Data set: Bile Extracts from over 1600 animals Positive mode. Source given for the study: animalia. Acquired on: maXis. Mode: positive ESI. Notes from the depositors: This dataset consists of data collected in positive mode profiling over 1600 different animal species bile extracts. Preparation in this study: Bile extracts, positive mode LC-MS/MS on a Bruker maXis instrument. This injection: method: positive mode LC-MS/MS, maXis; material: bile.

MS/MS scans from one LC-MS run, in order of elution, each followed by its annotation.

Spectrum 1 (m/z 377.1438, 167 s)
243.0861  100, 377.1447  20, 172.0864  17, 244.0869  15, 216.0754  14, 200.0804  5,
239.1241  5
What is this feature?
Best structure, with high confidence: Riboflavin, Cc1cc2nc3c(=O)[nH]c(=O)nc-3n(CC(O)C(O)C(O)CO)c2cc1C (C17H20N4O6, [M+H]+). Estimated probability 0.94.
Peak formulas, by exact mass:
  m/z 172.0864 C10H10N3+
  m/z 200.0804 C11H10N3O+
  m/z 216.0754 C11H10N3O2+
  m/z 377.1447 C17H21N4O6+ (precursor)
Ranked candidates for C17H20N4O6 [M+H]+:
  94% Riboflavin, Cc1cc2nc3c(=O)[nH]c(=O)nc-3n(CC(O)C(O)C(O)CO)c2cc1C
  6% something else

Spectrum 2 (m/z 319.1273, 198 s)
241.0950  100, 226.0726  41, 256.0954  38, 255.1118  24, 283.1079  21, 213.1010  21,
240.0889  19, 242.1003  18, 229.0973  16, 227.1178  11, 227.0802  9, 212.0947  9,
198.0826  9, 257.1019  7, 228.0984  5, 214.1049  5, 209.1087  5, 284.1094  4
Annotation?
C16H19N2O5+; most likely C16H18N2O5 as [M+H]+. No structure assigned. Estimated probability 0.94.
Peak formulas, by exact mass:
  m/z 209.1087 C14H13N2+
  m/z 213.1010 C13H13N2O+
  m/z 227.0802 C13H11N2O2+ (C3H8O3 lost)
  m/z 227.1178 C14H15N2O+ (C2H4O4 lost)
  m/z 229.0973 C13H13N2O2+ (C3H6O3 lost)
  m/z 241.0950 C14H13N2O2+ (C2H6O3 lost)
  m/z 255.1118 C15H15N2O2+ (CH2O2 + H2O lost)
  m/z 256.0954 C15H14NO3+ (CH5NO2 lost)
  m/z 283.1079 C16H15N2O3+ (2 H2O lost)
Ranked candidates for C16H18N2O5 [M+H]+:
  10% C=CC1=C(C)C(O)(C=C2NC(=O)C(CCC(=O)O)=C2C)NC1=O
  8% C=CC1=C(C)C(=O)NC1(O)C=C1NC(=O)C(CCC(=O)O)=C1C
  5% C=CC1=C(C)C(=O)NC1=CC1(O)NC(=O)C(CCC(=O)O)=C1C
  77% something else

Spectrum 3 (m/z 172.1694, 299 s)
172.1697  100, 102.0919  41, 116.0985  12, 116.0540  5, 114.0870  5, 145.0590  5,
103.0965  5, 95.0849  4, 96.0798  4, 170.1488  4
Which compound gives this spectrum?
C10H22NO+; most likely C10H21NO as [M+H]+. No structure assigned. Estimated probability 0.95.
Peak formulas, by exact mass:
  m/z 95.0849 C7H11+ (C3H11NO lost)
  m/z 102.0919 C5H12NO+ (C5H10 lost)
  m/z 172.1697 C10H22NO+ (precursor)
Ranked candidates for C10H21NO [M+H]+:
  6% Decanamide, CCCCCCCCCC(N)=O
  4% N-pentylpentanamide, CCCCCNC(=O)CCCC
  3% N-octylacetamide, CCCCCCCCNC(C)=O
  87% something else

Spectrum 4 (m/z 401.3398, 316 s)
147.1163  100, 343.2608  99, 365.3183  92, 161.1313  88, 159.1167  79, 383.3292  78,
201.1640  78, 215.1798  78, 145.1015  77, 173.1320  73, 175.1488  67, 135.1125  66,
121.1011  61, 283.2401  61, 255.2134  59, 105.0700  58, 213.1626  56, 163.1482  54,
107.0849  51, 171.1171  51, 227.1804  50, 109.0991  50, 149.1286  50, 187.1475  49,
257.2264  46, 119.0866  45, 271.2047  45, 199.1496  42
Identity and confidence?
Composition C27H45O2+; not identified further. Likely class: Steroids and steroid derivatives. Estimated probability 0.99.
Peak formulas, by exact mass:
  m/z 105.0700 C8H9+
  m/z 107.0849 C8H11+
  m/z 119.0866 C9H11+
  m/z 121.1011 C9H13+
  m/z 145.1015 C11H13+
  m/z 147.1163 C11H15+
  m/z 159.1167 C12H15+
  m/z 161.1313 C12H17+
  m/z 163.1482 C12H19+
  m/z 171.1171 C13H15+
  m/z 173.1320 C13H17+
  m/z 175.1488 C13H19+
  m/z 187.1475 C14H19+
  m/z 199.1496 C15H19+
  m/z 201.1640 C15H21+
  m/z 213.1626 C16H21+
  m/z 215.1798 C16H23+
  m/z 227.1804 C17H23+
  m/z 257.2264 C19H29+
  m/z 271.2047 C19H27O+
  m/z 283.2401 C21H31+
  m/z 343.2608 C23H35O2+ (C4H10 lost)
  m/z 365.3183 C27H41+ (2 H2O lost)
  m/z 383.3292 C27H43O+ (H2O lost)

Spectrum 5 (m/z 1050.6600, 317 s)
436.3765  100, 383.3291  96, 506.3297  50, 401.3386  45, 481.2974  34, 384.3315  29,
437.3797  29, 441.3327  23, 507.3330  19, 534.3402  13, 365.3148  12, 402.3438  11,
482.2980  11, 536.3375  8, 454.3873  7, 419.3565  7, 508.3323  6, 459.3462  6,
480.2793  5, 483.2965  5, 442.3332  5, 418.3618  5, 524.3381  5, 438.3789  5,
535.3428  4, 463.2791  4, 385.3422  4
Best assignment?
C54H100NO14S2+; most likely C27H48O7S as [2M+NH4]+. No structure assigned. Another ion of the same compound would help confirm this. Estimated probability 0.92.
Peak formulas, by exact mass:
  m/z 383.3291 C27H43O+
  m/z 385.3422 C27H45O+
  m/z 401.3386 C27H45O2+
  m/z 419.3565 C24H51O3S+
  m/z 436.3765 C27H50NO3+
  m/z 441.3327 C29H45O3+
  m/z 454.3873 C27H52NO4+
